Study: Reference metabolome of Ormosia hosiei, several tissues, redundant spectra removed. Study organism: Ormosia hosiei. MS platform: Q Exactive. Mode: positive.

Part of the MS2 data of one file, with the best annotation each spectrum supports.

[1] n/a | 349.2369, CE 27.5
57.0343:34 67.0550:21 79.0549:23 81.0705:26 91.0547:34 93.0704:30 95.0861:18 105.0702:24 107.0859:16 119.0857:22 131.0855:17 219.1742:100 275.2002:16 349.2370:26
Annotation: The ion is C21H33O4+.
Annotated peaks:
57.0343: C3H5O+
67.0550: C5H7+
79.0549: C6H7+
81.0705: C6H9+
91.0547: C7H7+
93.0704: C7H9+
95.0861: C7H11+
105.0702: C8H9+
107.0859: C8H11+
119.0857: C9H11+
131.0855: C10H11+
219.1742: C15H23O+
275.2002: C18H27O2+ loss of C3H6O2
349.2370: C21H33O4+ precursor

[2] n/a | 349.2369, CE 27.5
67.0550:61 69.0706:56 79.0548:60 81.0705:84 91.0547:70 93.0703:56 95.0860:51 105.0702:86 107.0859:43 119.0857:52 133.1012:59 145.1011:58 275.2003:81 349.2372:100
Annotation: The ion is C21H33O4+.
Annotated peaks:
67.0550: C5H7+
69.0706: C5H9+
79.0548: C6H7+
81.0705: C6H9+
91.0547: C7H7+
93.0703: C7H9+
95.0860: C7H11+
105.0702: C8H9+
107.0859: C8H11+
119.0857: C9H11+
133.1012: C10H13+
145.1011: C11H13+
275.2003: C18H27O2+ loss of C3H6O2
349.2372: C21H33O4+ precursor
Ranked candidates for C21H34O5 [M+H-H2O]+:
CCC=CCC1C(=O)C=CC1CCCCCCCC(=O)OCC(O)CO, p=38%
something else, p=62%

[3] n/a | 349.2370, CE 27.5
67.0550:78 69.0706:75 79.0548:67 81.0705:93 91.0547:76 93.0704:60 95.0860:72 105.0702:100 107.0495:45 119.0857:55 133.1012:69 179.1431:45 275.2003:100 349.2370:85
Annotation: The ion is C21H33O4+.
Annotated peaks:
67.0550: C5H7+
69.0706: C5H9+
79.0548: C6H7+
81.0705: C6H9+
91.0547: C7H7+
93.0704: C7H9+
95.0860: C7H11+
105.0702: C8H9+
107.0495: C7H7O+
119.0857: C9H11+
133.1012: C10H13+
179.1431: C12H19O+
275.2003: C18H27O2+ loss of C3H6O2
349.2370: C21H33O4+ precursor
Ranked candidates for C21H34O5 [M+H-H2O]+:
CCC=CCC1C(=O)C=CC1CCCCCCCC(=O)OCC(O)CO, p=38%
something else, p=62%

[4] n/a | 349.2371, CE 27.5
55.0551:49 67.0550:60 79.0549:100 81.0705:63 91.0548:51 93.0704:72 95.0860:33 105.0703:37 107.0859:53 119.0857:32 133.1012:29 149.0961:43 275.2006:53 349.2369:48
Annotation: The ion is C21H33O4+.
Annotated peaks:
55.0551: C4H7+
67.0550: C5H7+
79.0549: C6H7+
81.0705: C6H9+
91.0548: C7H7+
93.0704: C7H9+
95.0860: C7H11+
105.0703: C8H9+
107.0859: C8H11+
119.0857: C9H11+
133.1012: C10H13+
149.0961: C10H13O+
275.2006: C18H27O2+ loss of C3H6O2
349.2369: C21H33O4+ precursor
Ranked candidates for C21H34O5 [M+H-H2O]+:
CCC=CCC1C(=O)C=CC1CCCCCCCC(=O)OCC(O)CO, p=38%
something else, p=62%

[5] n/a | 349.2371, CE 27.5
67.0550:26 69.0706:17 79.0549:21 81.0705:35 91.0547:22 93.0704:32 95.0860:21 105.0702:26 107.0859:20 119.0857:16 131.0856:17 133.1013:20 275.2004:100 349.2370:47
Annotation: The ion is C21H33O4+.
Annotated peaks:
67.0550: C5H7+
69.0706: C5H9+
79.0549: C6H7+
81.0705: C6H9+
91.0547: C7H7+
93.0704: C7H9+
95.0860: C7H11+
105.0702: C8H9+
107.0859: C8H11+
119.0857: C9H11+
131.0856: C10H11+
133.1013: C10H13+
275.2004: C18H27O2+ loss of C3H6O2
349.2370: C21H33O4+ precursor
Ranked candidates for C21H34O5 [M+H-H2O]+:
CCC=CCC1C(=O)C=CC1CCCCCCCC(=O)OCC(O)CO, p=38%
something else, p=62%

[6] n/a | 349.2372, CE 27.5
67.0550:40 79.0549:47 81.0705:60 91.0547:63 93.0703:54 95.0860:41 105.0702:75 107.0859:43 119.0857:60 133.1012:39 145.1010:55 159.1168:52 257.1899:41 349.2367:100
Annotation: The ion is C21H33O4+.
Annotated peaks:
67.0550: C5H7+
79.0549: C6H7+
81.0705: C6H9+
91.0547: C7H7+
93.0703: C7H9+
95.0860: C7H11+
105.0702: C8H9+
107.0859: C8H11+
119.0857: C9H11+
133.1012: C10H13+
145.1010: C11H13+
159.1168: C12H15+
257.1899: C18H25O+ loss of C3H8O3
349.2367: C21H33O4+ precursor

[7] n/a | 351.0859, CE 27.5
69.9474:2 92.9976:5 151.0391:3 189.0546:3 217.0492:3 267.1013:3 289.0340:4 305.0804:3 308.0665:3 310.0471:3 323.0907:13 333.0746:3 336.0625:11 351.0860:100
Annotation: The ion is C20H15O6+.
Annotated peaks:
151.0391: C8H7O3+
189.0546: C11H9O3+
217.0492: C12H9O4+
267.1013: C17H15O3+ loss of C3O3
305.0804: C19H13O4+ loss of CH2O2
310.0471: C17H10O6+•
323.0907: C19H15O5+ loss of CO
336.0625: C19H12O6+•
351.0860: C20H15O6+ precursor

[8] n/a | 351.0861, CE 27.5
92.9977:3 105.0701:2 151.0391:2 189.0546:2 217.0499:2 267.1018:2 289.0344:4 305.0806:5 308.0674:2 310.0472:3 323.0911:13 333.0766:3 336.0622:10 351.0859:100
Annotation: The ion is C20H15O6+.
Annotated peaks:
105.0701: C8H9+
151.0391: C8H7O3+
189.0546: C11H9O3+
217.0499: C12H9O4+
267.1018: C17H15O3+ loss of C3O3
305.0806: C19H13O4+ loss of CH2O2
308.0674: C18H12O5+•
310.0472: C17H10O6+•
323.0911: C19H15O5+ loss of CO
333.0766: C20H13O5+ loss of H2O
336.0622: C19H12O6+•
351.0859: C20H15O6+ precursor

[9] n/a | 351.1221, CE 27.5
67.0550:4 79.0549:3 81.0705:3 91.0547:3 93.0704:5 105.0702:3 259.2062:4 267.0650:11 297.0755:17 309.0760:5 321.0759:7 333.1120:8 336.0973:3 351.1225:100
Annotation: Ion C21H19O5+, likely [M+H]+ of C21H18O5; structure open.
Annotated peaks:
67.0550: C5H7+
79.0549: C6H7+
81.0705: C6H9+
91.0547: C7H7+
93.0704: C7H9+
105.0702: C8H9+
267.0650: C16H11O4+ loss of C5H8O
297.0755: C17H13O5+ loss of C4H6
309.0760: C18H13O5+ loss of C3H6
321.0759: C19H13O5+ loss of C2H6
333.1120: C21H17O4+ loss of H2O
351.1225: C21H19O5+ precursor

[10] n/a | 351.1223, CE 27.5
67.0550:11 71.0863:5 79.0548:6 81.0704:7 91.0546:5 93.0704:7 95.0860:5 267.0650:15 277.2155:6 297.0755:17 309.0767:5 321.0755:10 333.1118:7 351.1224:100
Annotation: Ion C21H19O5+, likely [M+H]+ of C21H18O5; structure open.
Annotated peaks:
67.0550: C5H7+
71.0863: C5H11+
79.0548: C6H7+
81.0704: C6H9+
91.0546: C7H7+
93.0704: C7H9+
95.0860: C7H11+
267.0650: C16H11O4+ loss of C5H8O
297.0755: C17H13O5+ loss of C4H6
309.0767: C18H13O5+ loss of C3H6
321.0755: C19H13O5+ loss of C2H6
333.1118: C21H17O4+ loss of H2O
351.1224: C21H19O5+ precursor

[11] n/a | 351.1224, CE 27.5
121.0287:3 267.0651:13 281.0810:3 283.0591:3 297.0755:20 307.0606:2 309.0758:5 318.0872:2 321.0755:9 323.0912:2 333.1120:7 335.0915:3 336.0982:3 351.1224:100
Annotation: Ion C21H19O5+, likely [M+H]+ of C21H18O5; structure open.
Annotated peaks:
121.0287: C7H5O2+
267.0651: C16H11O4+ loss of C5H8O
281.0810: C17H13O4+ loss of C4H6O
297.0755: C17H13O5+ loss of C4H6
307.0606: C18H11O5+ loss of C3H8
309.0758: C18H13O5+ loss of C3H6
321.0755: C19H13O5+ loss of C2H6
323.0912: C19H15O5+ loss of C2H4
333.1120: C21H17O4+ loss of H2O
335.0915: C20H15O5+ loss of CH4
336.0982: C20H16O5+•
351.1224: C21H19O5+ precursor

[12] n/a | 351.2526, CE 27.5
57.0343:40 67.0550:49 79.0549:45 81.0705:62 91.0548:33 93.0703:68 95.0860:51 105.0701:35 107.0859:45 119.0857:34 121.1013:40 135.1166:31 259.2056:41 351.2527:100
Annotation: The ion is C21H35O4+.
Annotated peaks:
57.0343: C3H5O+
67.0550: C5H7+
79.0549: C6H7+
81.0705: C6H9+
91.0548: C7H7+
93.0703: C7H9+
95.0860: C7H11+
105.0701: C8H9+
107.0859: C8H11+
119.0857: C9H11+
121.1013: C9H13+
135.1166: C10H15+
259.2056: C18H27O+ loss of C3H8O3
351.2527: C21H35O4+ precursor
